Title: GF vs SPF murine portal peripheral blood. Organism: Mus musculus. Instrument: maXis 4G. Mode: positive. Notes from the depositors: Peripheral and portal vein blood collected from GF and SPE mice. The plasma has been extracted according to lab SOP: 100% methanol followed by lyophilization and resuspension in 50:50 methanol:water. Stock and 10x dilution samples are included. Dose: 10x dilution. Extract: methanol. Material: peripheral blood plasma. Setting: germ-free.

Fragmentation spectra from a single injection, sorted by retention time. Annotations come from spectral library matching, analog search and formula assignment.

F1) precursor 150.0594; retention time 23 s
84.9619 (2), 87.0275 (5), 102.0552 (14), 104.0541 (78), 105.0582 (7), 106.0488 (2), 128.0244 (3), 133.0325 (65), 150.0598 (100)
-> Methionine, CSCCC(N)C(=O)O; C5H11NO2S, [M+H]+. No standard was run.
Assigned peaks: m/z 87.0275 C4H7S+ loss of CH5NO2 | m/z 102.0552 C4H8NO2+ loss of CH4S | m/z 104.0541 C4H10NS+ loss of CH2O2 | m/z 133.0325 C5H9O2S+ loss of NH3 | m/z 150.0598 C5H12NO2S+ precursor
Candidates for C5H11NO2S [M+H]+, with the chance of each: Methionine, CSCCC(N)C(=O)O, p=0.91 | not listed, p=0.09

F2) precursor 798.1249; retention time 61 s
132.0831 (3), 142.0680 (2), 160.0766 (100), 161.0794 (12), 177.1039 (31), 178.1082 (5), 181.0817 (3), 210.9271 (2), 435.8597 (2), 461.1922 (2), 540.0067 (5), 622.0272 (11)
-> Unknown.

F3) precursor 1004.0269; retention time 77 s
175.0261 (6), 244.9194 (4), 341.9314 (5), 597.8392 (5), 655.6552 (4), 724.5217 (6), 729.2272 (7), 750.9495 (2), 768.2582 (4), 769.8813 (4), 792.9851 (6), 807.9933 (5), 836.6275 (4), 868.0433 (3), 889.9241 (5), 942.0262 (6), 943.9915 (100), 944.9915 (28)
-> Unknown.

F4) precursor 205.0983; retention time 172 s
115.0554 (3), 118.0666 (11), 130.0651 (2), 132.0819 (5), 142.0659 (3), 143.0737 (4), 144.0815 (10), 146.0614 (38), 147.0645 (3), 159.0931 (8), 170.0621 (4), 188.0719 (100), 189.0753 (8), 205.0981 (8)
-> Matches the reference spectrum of Tryptophan. Formula C11H12N2O2, ion [M+H]+, structure NC(Cc1c[nH]c2ccccc12)C(=O)O. The isomer O=C(O)CNCc1c[nH]c2ccccc12 fits about as well.
Assigned peaks: m/z 115.0554 C9H7+ loss of C2H6N2O2 | m/z 118.0666 C8H8N+ loss of C3H5NO2 | m/z 132.0819 C9H10N+ loss of C2H3NO2 | m/z 142.0659 C10H8N+ loss of CH5NO2 | m/z 144.0815 C10H10N+ loss of CH3NO2 | m/z 146.0614 C9H8NO+ loss of C2H5NO | m/z 159.0931 C10H11N2+ loss of CH2O2 | m/z 170.0621 C11H8NO+ loss of H2O + NH3 | m/z 188.0719 C11H10NO2+ loss of NH3 | m/z 205.0981 C11H13N2O2+ precursor

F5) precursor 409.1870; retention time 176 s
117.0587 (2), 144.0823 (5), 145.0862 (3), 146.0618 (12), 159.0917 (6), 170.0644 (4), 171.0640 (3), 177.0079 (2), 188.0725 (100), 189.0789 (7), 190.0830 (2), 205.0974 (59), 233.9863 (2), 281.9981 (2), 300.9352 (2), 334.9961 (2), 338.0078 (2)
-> The ion is C22H25N4O4+.
Assigned peaks: m/z 144.0823 C10H10N+ | m/z 146.0618 C9H8NO+ | m/z 188.0725 C11H10NO2+ | m/z 189.0789 C9H9N4O+

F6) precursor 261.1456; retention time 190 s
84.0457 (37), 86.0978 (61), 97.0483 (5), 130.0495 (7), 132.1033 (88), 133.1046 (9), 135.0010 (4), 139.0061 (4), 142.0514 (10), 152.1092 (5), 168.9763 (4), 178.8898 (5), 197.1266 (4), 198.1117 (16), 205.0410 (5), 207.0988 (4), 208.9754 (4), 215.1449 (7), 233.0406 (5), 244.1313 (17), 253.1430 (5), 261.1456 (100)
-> Ion C11H21N2O5+, likely [M+H]+ of C11H20N2O5; structure open. Likely class: Carboxylic acids and derivatives.
Assigned peaks: m/z 84.0457 C4H6NO+ loss of C7H15NO4 | m/z 86.0978 C5H12N+ loss of C6H9NO5 | m/z 132.1033 C6H14NO2+ loss of C5H7NO3 | m/z 142.0514 C6H8NO3+ loss of C5H13NO2 | m/z 207.0988 C7H15N2O5+ loss of C4H6 | m/z 261.1456 C11H21N2O5+ precursor
Candidates for C11H20N2O5 [M+H]+, with the chance of each: gamma-Glutamylleucine, CC(C)CC(NC(=O)CCC(N)C(=O)O)C(=O)O, p=0.44 | gamma-Glu-Ile, CCC(C)C(NC(=O)CCC(N)C(=O)O)C(=O)O, p=0.24 | Glu-Leu, CC(C)CC(NC(=O)C(N)CCC(=O)O)C(=O)O, p=0.06 | 2-[[(4S)-4-amino-4-carboxybutanoyl]amino]hexanoic acid, CCCCC(NC(=O)CCC(N)C(=O)O)C(=O)O, p=0.05 | not listed, p=0.21

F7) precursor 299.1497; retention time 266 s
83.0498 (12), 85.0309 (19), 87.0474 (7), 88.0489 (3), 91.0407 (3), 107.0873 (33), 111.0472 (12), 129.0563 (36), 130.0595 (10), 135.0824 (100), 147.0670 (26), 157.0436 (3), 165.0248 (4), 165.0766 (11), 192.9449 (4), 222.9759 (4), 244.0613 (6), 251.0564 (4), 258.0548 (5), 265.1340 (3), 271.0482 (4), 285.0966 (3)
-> Ion C15H23O6+, likely [M+H]+ of C15H22O6; structure open.
Assigned peaks: m/z 83.0498 C5H7O+ | m/z 107.0873 C8H11+ loss of C7H12O6 | m/z 129.0563 C6H9O3+ loss of C9H14O3 | m/z 135.0824 C9H11O+ loss of C6H12O5 | m/z 147.0670 C6H11O4+ loss of C9H12O2 | m/z 165.0766 C6H13O5+ loss of C9H10O
Candidates for C15H22O6 [M+H]+, with the chance of each: Cc1ccc(C2OCC(O)C(C(O)C(O)CO)O2)cc1C, p=0.17 | Cc1ccc(C2OC(CO)C(O)C(C(O)CO)O2)cc1C, p=0.08 | Cc1ccc(C2OCC(O)C(C(O)C(O)CO)O2)c(C)c1, p=0.06 | not listed, p=0.69

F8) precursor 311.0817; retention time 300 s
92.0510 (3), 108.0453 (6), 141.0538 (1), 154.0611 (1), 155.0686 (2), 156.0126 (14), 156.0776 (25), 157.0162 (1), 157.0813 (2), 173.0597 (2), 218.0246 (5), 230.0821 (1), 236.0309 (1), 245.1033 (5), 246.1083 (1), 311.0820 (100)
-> Putatively Sulfadimethoxine (C12H14N4O4S, [M+H]+): COc1cc(NS(=O)(=O)c2ccc(N)cc2)nc(OC)n1 Could also be Sulfadoxine (COc1ncnc(NS(=O)(=O)c2ccc(N)cc2)c1OC).
Assigned peaks: m/z 92.0510 C6H6N+ | m/z 108.0453 C6H6NO+ | m/z 156.0126 C6H6NO2S+ loss of C6H9N3O2 | m/z 156.0776 C6H10N3O2+ loss of C6H5NO2S | m/z 218.0246 C6H8N3O4S+ loss of C6H7N | m/z 311.0820 C12H15N4O4S+ precursor

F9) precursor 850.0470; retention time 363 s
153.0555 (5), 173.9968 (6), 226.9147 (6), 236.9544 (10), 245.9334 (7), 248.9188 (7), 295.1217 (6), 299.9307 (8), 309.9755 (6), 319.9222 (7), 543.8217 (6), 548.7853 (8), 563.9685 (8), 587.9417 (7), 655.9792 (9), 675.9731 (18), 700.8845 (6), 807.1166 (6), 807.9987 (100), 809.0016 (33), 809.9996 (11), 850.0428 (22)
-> Not annotated.

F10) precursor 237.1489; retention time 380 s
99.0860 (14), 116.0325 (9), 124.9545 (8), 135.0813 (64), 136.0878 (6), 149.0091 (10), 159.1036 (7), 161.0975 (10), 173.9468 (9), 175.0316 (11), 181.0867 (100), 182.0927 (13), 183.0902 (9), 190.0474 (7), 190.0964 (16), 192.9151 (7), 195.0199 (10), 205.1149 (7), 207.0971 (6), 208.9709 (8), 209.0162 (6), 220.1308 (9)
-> The ion is C14H21O3+.
Assigned peaks: m/z 135.0813 C9H11O+ loss of C5H10O2 | m/z 159.1036 C8H15O3+ loss of C6H6 | m/z 161.0975 C11H13O+ loss of C3H8O2 | m/z 181.0867 C10H13O3+ loss of C4H8

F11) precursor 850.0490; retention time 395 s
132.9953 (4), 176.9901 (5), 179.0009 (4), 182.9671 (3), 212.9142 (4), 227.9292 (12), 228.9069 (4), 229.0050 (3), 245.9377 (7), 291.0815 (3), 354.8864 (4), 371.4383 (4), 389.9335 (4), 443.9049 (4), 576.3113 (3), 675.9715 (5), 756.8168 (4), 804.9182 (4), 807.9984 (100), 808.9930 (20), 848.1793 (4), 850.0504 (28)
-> No confident match or formula.

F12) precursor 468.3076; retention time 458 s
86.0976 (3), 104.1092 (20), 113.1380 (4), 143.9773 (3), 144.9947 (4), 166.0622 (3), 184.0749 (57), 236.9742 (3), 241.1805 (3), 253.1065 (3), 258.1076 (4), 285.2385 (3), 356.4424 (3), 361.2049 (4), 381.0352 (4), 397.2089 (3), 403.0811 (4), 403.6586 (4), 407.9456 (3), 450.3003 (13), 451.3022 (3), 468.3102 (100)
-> lysophosphatidylcholine; LPC 14:0; C22H46NO7P; [M+H]+.
Assigned peaks: m/z 86.0976 C5H12N+ | m/z 184.0749 C5H15NO4P+ | m/z 241.1805 C14H25O3+ | m/z 450.3003 C22H45NO6P+ loss of H2O | m/z 468.3102 C22H47NO7P+ precursor

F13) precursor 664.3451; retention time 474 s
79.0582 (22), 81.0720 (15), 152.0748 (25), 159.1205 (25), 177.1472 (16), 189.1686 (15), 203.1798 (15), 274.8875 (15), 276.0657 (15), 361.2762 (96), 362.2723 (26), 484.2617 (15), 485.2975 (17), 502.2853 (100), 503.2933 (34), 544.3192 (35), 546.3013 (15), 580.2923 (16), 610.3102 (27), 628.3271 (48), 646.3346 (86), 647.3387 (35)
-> C40H49F3NO2S+ fits the precursor and fragments; [M+H]+ of C40H48F3NO2S. Structure not assigned.
Assigned peaks: m/z 152.0748 C5H14NO2S+ | m/z 159.1205 C9H19S+ | m/z 177.1472 C10H19F2+ | m/z 189.1686 C11H25S+ | m/z 203.1798 C15H23+ | m/z 362.2723 C20H38F2NS+ | m/z 502.2853 C34H37F3+• | m/z 503.2933 C34H38F3+ loss of C6H11NO2S | m/z 628.3271 C40H45F3NS+ loss of 2 H2O | m/z 646.3346 C40H47F3NOS+ loss of H2O

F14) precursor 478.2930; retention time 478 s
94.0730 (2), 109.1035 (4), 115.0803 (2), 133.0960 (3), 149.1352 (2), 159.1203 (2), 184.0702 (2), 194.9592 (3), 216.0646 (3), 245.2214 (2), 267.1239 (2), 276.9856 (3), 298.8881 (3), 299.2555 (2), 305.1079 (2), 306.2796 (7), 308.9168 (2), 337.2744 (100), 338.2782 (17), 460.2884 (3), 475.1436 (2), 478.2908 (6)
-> Lipid: LPE 18:2 (C23H44NO7P, [M+H]+).

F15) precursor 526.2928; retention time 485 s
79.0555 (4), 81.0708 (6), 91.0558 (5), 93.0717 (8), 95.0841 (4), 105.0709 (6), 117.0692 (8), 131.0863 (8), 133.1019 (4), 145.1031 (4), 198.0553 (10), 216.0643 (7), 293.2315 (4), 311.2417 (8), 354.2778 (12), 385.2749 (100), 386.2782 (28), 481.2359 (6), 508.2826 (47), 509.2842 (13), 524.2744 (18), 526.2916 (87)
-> lysophosphatidylethanolamine; LPE 22:6; C27H44NO7P; [M+H]+. Double-bond position and branching are not determined.
Assigned peaks: m/z 81.0708 C6H9+ | m/z 91.0558 C7H7+ | m/z 105.0709 C8H9+ | m/z 131.0863 C10H11+ | m/z 133.1019 C10H13+ | m/z 145.1031 C11H13+ | m/z 198.0553 C5H13NO5P+ | m/z 216.0643 C5H15NO6P+ | m/z 526.2916 C27H45NO7P+ precursor

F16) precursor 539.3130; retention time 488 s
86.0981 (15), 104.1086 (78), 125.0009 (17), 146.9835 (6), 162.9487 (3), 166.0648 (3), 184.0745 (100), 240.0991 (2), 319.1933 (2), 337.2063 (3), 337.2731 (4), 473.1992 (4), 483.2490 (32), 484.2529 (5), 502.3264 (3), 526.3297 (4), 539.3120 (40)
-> No confident match or formula.

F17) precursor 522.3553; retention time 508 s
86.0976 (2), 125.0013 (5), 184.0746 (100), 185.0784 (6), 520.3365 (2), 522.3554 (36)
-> The ion is C26H53NO7P+.
Assigned peaks: m/z 125.0013 C2H6O4P+ | m/z 184.0746 C5H15NO4P+ | m/z 522.3554 C26H53NO7P+ precursor

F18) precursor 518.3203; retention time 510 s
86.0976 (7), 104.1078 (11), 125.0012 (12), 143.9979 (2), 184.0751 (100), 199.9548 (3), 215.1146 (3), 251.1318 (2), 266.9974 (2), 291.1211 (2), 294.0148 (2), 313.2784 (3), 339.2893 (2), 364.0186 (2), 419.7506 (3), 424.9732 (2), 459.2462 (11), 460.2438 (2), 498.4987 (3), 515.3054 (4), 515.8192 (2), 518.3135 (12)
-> The ion is C24H50NNaO7P+.
Assigned peaks: m/z 86.0976 C5H12N+ | m/z 104.1078 C5H14NO+

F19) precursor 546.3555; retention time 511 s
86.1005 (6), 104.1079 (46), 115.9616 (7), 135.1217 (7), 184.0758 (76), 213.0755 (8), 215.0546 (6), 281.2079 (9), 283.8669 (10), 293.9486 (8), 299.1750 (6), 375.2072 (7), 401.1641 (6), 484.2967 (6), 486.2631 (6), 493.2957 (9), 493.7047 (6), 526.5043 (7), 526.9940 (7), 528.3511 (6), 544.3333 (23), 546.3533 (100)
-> lysophosphatidylcholine; LPC 20:3; C28H52NO7P; [M+H]+. The chain is known only by its carbons and double bonds.
Assigned peaks: m/z 104.1079 C5H14NO+ | m/z 184.0758 C5H15NO4P+ | m/z 528.3511 C28H51NO6P+ loss of H2O | m/z 546.3533 C28H53NO7P+ precursor

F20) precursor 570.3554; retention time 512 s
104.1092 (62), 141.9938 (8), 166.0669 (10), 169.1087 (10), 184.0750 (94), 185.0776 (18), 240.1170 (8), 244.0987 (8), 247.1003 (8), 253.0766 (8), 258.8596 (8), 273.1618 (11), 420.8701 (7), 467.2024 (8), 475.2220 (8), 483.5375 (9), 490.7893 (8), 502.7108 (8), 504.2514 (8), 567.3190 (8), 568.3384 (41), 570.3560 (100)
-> Lipid: LPC 22:5 (C30H52NO7P, [M+H]+). Double-bond position and branching are not determined.
Assigned peaks: m/z 166.0669 C12H8N+ | m/z 184.0750 C5H15NO4P+ | m/z 244.0987 C14H14NO3+ | m/z 570.3560 C30H53NO7P+ precursor

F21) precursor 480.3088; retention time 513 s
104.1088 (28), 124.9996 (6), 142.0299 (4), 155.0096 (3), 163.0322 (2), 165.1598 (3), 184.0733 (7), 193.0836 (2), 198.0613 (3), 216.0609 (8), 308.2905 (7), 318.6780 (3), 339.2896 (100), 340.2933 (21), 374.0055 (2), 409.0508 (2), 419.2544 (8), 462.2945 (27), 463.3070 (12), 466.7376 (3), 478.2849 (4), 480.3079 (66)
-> Formula only (level 4): ion C23H47NO7P+; adduct uncertain.

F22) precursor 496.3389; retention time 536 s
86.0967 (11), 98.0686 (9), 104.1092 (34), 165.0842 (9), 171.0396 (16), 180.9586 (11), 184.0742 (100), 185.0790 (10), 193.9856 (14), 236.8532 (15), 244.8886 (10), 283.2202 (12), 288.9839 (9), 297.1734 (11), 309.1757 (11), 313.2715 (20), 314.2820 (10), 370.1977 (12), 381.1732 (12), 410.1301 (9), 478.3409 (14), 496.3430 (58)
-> Lipid: LPC 16:0 (C24H50NO7P, [M+H]+). Branching and the place of the chain on the backbone are not determined.
Assigned peaks: m/z 86.0967 C5H12N+ | m/z 184.0742 C5H15NO4P+ | m/z 496.3430 C24H51NO7P+ precursor

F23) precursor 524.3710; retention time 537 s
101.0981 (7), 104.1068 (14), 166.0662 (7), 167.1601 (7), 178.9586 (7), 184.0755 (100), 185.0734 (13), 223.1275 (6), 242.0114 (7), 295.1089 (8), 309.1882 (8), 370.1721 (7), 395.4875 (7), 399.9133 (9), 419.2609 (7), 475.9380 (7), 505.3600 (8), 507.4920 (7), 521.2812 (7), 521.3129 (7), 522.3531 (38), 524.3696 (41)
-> Level 3: LPC 18:0 | C26H54NO7P | [M+H]+. Branching and the place of the chain on the backbone are not determined.
Assigned peaks: m/z 166.0662 C12H8N+ | m/z 184.0755 C5H15NO4P+ | m/z 524.3696 C26H55NO7P+ precursor

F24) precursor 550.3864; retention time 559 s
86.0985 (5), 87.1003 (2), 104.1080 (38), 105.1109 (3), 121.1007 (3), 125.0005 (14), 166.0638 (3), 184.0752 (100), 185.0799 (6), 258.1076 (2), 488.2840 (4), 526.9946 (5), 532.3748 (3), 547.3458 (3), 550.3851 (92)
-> LPC 20:1, C28H56NO7P, [M+H]+; lysophosphatidylcholine by its class-specific fragments. The chain is known only by its carbons and double bonds.
Assigned peaks: m/z 104.1080 C5H14NO+ | m/z 125.0005 C2H6O4P+ | m/z 184.0752 C5H15NO4P+ | m/z 550.3851 C28H57NO7P+ precursor

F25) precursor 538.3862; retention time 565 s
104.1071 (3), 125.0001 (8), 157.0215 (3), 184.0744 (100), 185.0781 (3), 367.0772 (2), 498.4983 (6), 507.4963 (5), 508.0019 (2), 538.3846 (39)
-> lysophosphatidylcholine; LPC 19:0; C27H56NO7P; [M+H]+. The spectrum gives chain length, not branching or attachment site.
Assigned peaks: m/z 125.0001 C2H6O4P+ | m/z 184.0744 C5H15NO4P+ | m/z 538.3846 C27H57NO7P+ precursor
